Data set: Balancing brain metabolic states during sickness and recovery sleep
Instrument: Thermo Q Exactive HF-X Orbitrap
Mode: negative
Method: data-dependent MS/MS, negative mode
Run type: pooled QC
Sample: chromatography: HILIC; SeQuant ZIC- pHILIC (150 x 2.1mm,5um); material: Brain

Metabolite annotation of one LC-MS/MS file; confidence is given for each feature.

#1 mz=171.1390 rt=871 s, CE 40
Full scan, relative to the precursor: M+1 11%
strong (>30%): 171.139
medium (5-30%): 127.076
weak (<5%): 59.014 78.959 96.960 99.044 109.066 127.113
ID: Ion C10H19O2-, likely [M-H]- of C10H20O2; structure open. Confidence 0.98.
Peaks:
59.014 = C2H3O2-
109.066 = C7H9O-
127.076 = C7H11O2-
127.113 = C8H15O-
171.139 = C10H19O2- (precursor)

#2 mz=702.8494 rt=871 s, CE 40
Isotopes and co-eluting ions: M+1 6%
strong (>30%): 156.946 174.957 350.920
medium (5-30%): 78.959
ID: Not annotated.

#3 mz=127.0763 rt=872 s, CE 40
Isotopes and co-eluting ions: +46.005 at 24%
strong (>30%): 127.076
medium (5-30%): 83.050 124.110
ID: Ion formula C7H11O2-; adduct and structure open. Possibly formed in the source. Confidence 0.95.
Peaks:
83.050 = C5H7O-
127.076 = C7H11O2- (precursor)

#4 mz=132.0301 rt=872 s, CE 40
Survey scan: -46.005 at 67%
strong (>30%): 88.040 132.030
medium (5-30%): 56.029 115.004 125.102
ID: Ion formula C4H6NO4-; adduct and structure open. Confidence 1.00.
Peaks:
88.040 = C3H6NO2-
115.004 = C4H3O4-
132.030 = C4H6NO4- (precursor)

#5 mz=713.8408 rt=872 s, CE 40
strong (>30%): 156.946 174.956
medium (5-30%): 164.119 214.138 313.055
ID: No annotation.

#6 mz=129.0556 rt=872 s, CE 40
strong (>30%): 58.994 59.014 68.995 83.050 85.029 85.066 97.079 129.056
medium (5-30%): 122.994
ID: Ion formula C6H9O3-; adduct and structure open. Confidence 1.00.
Peaks:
59.014 = C2H3O2-
83.050 = C5H7O-
85.029 = C4H5O2-
85.066 = C5H9O-
129.056 = C6H9O3- (precursor)

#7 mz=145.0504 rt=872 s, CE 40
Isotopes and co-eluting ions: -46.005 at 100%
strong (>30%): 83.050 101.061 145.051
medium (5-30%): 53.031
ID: Ion formula C6H9O4-; adduct and structure open. Confidence 1.00.
Peaks:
83.050 = C5H7O-
101.061 = C5H9O2-
145.051 = C6H9O4- (precursor)

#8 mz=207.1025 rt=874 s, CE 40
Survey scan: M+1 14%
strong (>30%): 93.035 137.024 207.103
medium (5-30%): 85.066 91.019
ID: Ion C12H15O3-, likely [M-H]- of C12H16O3; structure open. Likely class: Benzene and substituted derivatives. Confidence 1.00.
Candidates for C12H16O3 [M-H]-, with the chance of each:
Isoamyl salicylate, CC(C)CCOC(=O)c1ccccc1O, p=0.32
Amyl salicylate, CCCCCOC(=O)c1ccccc1O, p=0.21
2-methylbutyl 2-hydroxybenzoate, CCC(C)COC(=O)c1ccccc1O, p=0.04
none of these, p=0.43
Peaks:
85.066 = C5H9O-
93.035 = C6H5O-
137.024 = C7H5O3-
207.103 = C12H15O3- (precursor)

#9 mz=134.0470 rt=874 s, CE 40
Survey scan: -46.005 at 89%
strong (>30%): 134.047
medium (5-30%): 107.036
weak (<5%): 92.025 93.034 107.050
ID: Ion formula C5H4N5-; adduct and structure open. Confidence 1.00.
Peaks:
92.025 = C4H2N3-
107.036 = C4H3N4-
134.047 = C5H4N5- (precursor)

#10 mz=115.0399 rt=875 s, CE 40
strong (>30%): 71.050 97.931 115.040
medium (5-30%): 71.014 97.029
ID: Ion C5H7O3-, likely [M-H]- of C5H8O3; structure open. Confidence 0.96.
Candidates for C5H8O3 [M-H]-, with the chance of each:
5-oxopentanoate, O=CCCCC(=O)O, p=0.30
Levulinic acid, CC(=O)CCC(=O)O, p=0.06
2-Oxopentanoic acid, CCCC(=O)C(=O)O, p=0.05
none of these, p=0.59
Peaks:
71.014 = C3H3O2-
71.050 = C4H7O-
97.029 = C5H5O2-
115.040 = C5H7O3- (precursor)

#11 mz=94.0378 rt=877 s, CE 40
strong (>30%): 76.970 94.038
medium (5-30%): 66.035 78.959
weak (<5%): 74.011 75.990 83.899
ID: No annotation.

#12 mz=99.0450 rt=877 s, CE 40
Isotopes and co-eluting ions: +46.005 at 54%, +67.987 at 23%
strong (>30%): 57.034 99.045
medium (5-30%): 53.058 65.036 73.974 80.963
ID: Ion C5H7O2-, likely [M-H]- of C5H8O2; structure open. Confidence 0.91.
Candidates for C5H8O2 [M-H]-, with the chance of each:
4-hydroxy-3-penten-2-one, CC(=O)C=C(C)O, p=0.17
Acetylacetone, CC(=O)CC(C)=O, p=0.11
CCC(=O)C(C)=O, p=0.03
none of these, p=0.69
Peaks:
57.034 = C3H5O-
99.045 = C5H7O2- (precursor)

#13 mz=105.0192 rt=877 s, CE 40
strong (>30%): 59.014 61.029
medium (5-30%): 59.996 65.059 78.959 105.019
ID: Ion formula C3H5O4-; adduct and structure open. Confidence 1.00.
Peaks:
59.014 = C2H3O2-
61.029 = C2H5O2-
105.019 = C3H5O4- (precursor)

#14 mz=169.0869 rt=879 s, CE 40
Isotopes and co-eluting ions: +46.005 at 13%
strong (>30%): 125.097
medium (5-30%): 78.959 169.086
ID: Ion C9H13O3-, likely [M-H]- of C9H14O3; structure open. Confidence 0.92.
Peaks:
125.097 = C8H13O-
169.086 = C9H13O3- (precursor)

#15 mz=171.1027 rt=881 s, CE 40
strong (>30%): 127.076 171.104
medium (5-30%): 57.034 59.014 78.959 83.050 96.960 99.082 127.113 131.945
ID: Ion formula C9H15O3-; adduct and structure open. Confidence 0.99.
Peaks:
57.034 = C3H5O-
59.014 = C2H3O2-
83.050 = C5H7O-
99.082 = C6H11O-
127.076 = C7H11O2-
127.113 = C8H15O-
171.104 = C9H15O3- (precursor)

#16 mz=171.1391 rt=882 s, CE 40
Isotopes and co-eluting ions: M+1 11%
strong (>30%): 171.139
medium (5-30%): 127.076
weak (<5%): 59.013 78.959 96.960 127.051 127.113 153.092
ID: Ion C10H19O2-, likely [M-H]- of C10H20O2; structure open. Confidence 0.98.
Peaks:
59.013 = C2H3O2-
127.076 = C7H11O2-
127.113 = C8H15O-
171.139 = C10H19O2- (precursor)

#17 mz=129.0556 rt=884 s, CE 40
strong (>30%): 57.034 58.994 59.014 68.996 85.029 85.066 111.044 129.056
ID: Ion formula C6H9O3-; adduct and structure open. Confidence 1.00.
Peaks:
57.034 = C3H5O-
59.014 = C2H3O2-
85.029 = C4H5O2-
85.066 = C5H9O-
111.044 = C6H7O2-
129.056 = C6H9O3- (precursor)

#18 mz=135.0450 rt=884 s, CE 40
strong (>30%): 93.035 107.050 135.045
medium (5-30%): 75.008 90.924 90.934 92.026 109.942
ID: Ion C8H7O2-, likely [M-H]- of C8H8O2; structure open. Confidence 1.00.
Candidates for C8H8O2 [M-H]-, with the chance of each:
Phenylacetic acid, O=C(O)Cc1ccccc1, p=0.14
2-Hydroxyacetophenone, O=C(CO)c1ccccc1, p=0.14
2'-Hydroxyacetophenone, CC(=O)c1ccccc1O, p=0.06
3-Hydroxyacetophenone, CC(=O)c1cccc(O)c1, p=0.04
Methyl benzoate, COC(=O)c1ccccc1, p=0.03
none of these, p=0.59
Peaks:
93.035 = C6H5O-
107.050 = C7H7O-
135.045 = C8H7O2- (precursor)

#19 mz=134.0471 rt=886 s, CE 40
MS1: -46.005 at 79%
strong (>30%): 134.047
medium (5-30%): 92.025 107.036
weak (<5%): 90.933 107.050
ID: Ion formula C5H4N5-; adduct and structure open. Confidence 1.00.
Peaks:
92.025 = C4H2N3-
107.036 = C4H3N4-
134.047 = C5H4N5- (precursor)

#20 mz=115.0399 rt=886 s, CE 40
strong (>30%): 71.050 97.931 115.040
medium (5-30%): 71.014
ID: Ion C5H7O3-, likely [M-H]- of C5H8O3; structure open. Confidence 0.98.
Candidates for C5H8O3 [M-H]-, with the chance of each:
Levulinic acid, CC(=O)CCC(=O)O, p=0.21
3-Oxopentanoic acid, CCC(=O)CC(=O)O, p=0.06
5-oxopentanoate, O=CCCCC(=O)O, p=0.05
none of these, p=0.68
Peaks:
71.014 = C3H3O2-
71.050 = C4H7O-
115.040 = C5H7O3- (precursor)

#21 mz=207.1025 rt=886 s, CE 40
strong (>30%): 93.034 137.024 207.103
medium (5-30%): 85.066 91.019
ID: Ion C12H15O3-, likely [M-H]- of C12H16O3; structure open. Confidence 1.00.
Candidates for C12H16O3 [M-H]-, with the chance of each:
Isoamyl salicylate, CC(C)CCOC(=O)c1ccccc1O, p=0.32
Amyl salicylate, CCCCCOC(=O)c1ccccc1O, p=0.21
2-methylbutyl 2-hydroxybenzoate, CCC(C)COC(=O)c1ccccc1O, p=0.04
none of these, p=0.43
Peaks:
85.066 = C5H9O-
93.034 = C6H5O-
137.024 = C7H5O3-
207.103 = C12H15O3- (precursor)

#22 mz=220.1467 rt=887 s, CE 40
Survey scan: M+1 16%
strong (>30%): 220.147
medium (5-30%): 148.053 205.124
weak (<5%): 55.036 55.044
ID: No confident match or formula.

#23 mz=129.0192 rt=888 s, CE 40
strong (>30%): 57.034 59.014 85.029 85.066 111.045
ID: Ion formula C5H5O4-; adduct and structure open. Confidence 1.00.
Peaks:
57.034 = C3H5O-
59.014 = C2H3O2-
85.029 = C4H5O2-

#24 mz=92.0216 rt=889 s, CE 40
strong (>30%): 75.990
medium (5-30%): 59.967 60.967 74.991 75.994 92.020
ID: No annotation.

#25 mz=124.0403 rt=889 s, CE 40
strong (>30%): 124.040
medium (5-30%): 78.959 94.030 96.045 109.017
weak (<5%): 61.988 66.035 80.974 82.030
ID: Ion formula C6H6NO2-; adduct and structure open. Confidence 1.00.
Peaks:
66.035 = C4H4N-
82.030 = C4H4NO-
94.030 = C5H4NO-
96.045 = C5H6NO-
109.017 = C5H3NO2-•
124.040 = C6H6NO2- (precursor)

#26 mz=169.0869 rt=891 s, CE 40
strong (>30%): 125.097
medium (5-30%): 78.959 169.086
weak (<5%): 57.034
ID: Ion C9H13O3-, likely [M-H]- of C9H14O3; structure open. Confidence 0.93.
Peaks:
57.034 = C3H5O-
125.097 = C8H13O-
169.086 = C9H13O3- (precursor)

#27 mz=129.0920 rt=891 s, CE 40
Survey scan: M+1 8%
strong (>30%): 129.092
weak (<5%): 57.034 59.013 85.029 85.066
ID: Ion C7H13O2-, likely [M-H]- of C7H14O2; structure open. Likely class: Fatty Acyls. Confidence 0.98.
Candidates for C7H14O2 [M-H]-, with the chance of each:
2,2-Dimethylpentanoic acid, CCCC(C)(C)C(=O)O, p=0.16
2-Ethyl-2-methylbutanoic acid, CCC(C)(CC)C(=O)O, p=0.09
3,4-dimethyl valeric acid, CC(C)C(C)CC(=O)O, p=0.07
CCCC(C)CC(=O)O, p=0.05
2,2,3-trimethylbutanoic acid, CC(C)C(C)(C)C(=O)O, p=0.05
none of these, p=0.58
Peaks:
57.034 = C3H5O-
59.013 = C2H3O2-
85.029 = C4H5O2-
85.066 = C5H9O-
129.092 = C7H13O2- (precursor)

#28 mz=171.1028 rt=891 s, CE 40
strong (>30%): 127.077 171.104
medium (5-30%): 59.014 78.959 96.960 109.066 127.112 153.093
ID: Ion formula C9H15O3-; adduct and structure open. Confidence 0.99.
Peaks:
59.014 = C2H3O2-
109.066 = C7H9O-
127.077 = C7H11O2-
127.112 = C8H15O-
171.104 = C9H15O3- (precursor)

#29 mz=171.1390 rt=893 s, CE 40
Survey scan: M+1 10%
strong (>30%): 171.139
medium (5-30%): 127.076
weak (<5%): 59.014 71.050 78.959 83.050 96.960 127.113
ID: Ion C10H19O2-, likely [M-H]- of C10H20O2; structure open. Confidence 0.99.
Peaks:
59.014 = C2H3O2-
71.050 = C4H7O-
83.050 = C5H7O-
127.076 = C7H11O2-
127.113 = C8H15O-
171.139 = C10H19O2- (precursor)

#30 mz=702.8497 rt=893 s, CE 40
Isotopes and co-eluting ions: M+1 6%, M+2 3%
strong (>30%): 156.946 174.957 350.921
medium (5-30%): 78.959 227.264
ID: No annotation.

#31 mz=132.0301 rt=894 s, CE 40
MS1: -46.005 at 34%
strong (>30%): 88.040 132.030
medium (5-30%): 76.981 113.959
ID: Ion formula C4H6NO4-; adduct and structure open. Confidence 1.00.
Peaks:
88.040 = C3H6NO2-
132.030 = C4H6NO4- (precursor)

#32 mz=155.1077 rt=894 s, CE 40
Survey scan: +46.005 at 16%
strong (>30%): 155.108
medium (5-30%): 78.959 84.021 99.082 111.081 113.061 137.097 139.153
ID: Ion formula C9H15O2-; adduct and structure open. Confidence 1.00.
Peaks:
99.082 = C6H11O-
111.081 = C7H11O-
113.061 = C6H9O2-
137.097 = C9H13O-
155.108 = C9H15O2- (precursor)

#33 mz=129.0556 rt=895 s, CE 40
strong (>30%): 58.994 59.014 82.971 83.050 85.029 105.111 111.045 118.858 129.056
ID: Ion formula C6H9O3-; adduct and structure open. Confidence 0.98.
Peaks:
59.014 = C2H3O2-
83.050 = C5H7O-
85.029 = C4H5O2-
111.045 = C6H7O2-
129.056 = C6H9O3- (precursor)

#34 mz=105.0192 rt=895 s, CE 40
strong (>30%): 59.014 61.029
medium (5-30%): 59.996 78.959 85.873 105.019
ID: Ion formula C3H5O4-; adduct and structure open. Confidence 1.00.
Peaks:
59.014 = C2H3O2-
61.029 = C2H5O2-
105.019 = C3H5O4- (precursor)

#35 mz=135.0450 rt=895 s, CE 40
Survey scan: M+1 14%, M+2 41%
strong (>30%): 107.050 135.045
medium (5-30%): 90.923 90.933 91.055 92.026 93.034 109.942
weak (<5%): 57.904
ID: Ion C8H7O2-, likely [M-H]- of C8H8O2; structure open. Confidence 1.00.
Candidates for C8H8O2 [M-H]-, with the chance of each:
Phenylacetic acid, O=C(O)Cc1ccccc1, p=0.14
2-Hydroxyacetophenone, O=C(CO)c1ccccc1, p=0.14
2'-Hydroxyacetophenone, CC(=O)c1ccccc1O, p=0.06
3-Hydroxyacetophenone, CC(=O)c1cccc(O)c1, p=0.04
Methyl benzoate, COC(=O)c1ccccc1, p=0.03
none of these, p=0.59
Peaks:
91.055 = C7H7-
92.026 = C6H4O-•
93.034 = C6H5O-
107.050 = C7H7O-
135.045 = C8H7O2- (precursor)

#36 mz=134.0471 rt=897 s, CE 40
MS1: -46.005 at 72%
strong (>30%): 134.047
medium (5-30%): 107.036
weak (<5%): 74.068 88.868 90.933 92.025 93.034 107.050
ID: Ion formula C5H4N5-; adduct and structure open. Confidence 1.00.
Peaks:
92.025 = C4H2N3-
107.036 = C4H3N4-
134.047 = C5H4N5- (precursor)

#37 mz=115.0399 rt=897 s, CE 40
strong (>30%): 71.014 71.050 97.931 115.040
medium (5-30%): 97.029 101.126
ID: Ion C5H7O3-, likely [M-H]- of C5H8O3; structure open. Confidence 0.97.
Candidates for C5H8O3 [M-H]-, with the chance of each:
Levulinic acid, CC(=O)CCC(=O)O, p=0.37
5-oxopentanoate, O=CCCCC(=O)O, p=0.07
2-Oxopentanoic acid, CCCC(=O)C(=O)O, p=0.05
4-hydroxypent-3-enoic acid, CC(O)=CCC(=O)O, p=0.04
none of these, p=0.47
Peaks:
71.014 = C3H3O2-
71.050 = C4H7O-
97.029 = C5H5O2-
115.040 = C5H7O3- (precursor)

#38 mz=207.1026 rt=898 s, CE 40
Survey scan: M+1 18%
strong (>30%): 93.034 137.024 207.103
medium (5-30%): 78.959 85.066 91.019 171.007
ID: Ion C12H15O3-, likely [M-H]- of C12H16O3; structure open. Confidence 1.00.
Candidates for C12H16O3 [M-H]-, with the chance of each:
Isoamyl salicylate, CC(C)CCOC(=O)c1ccccc1O, p=0.32
Amyl salicylate, CCCCCOC(=O)c1ccccc1O, p=0.21
2-methylbutyl 2-hydroxybenzoate, CCC(C)COC(=O)c1ccccc1O, p=0.04
none of these, p=0.43
Peaks:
85.066 = C5H9O-
93.034 = C6H5O-
137.024 = C7H5O3-
207.103 = C12H15O3- (precursor)
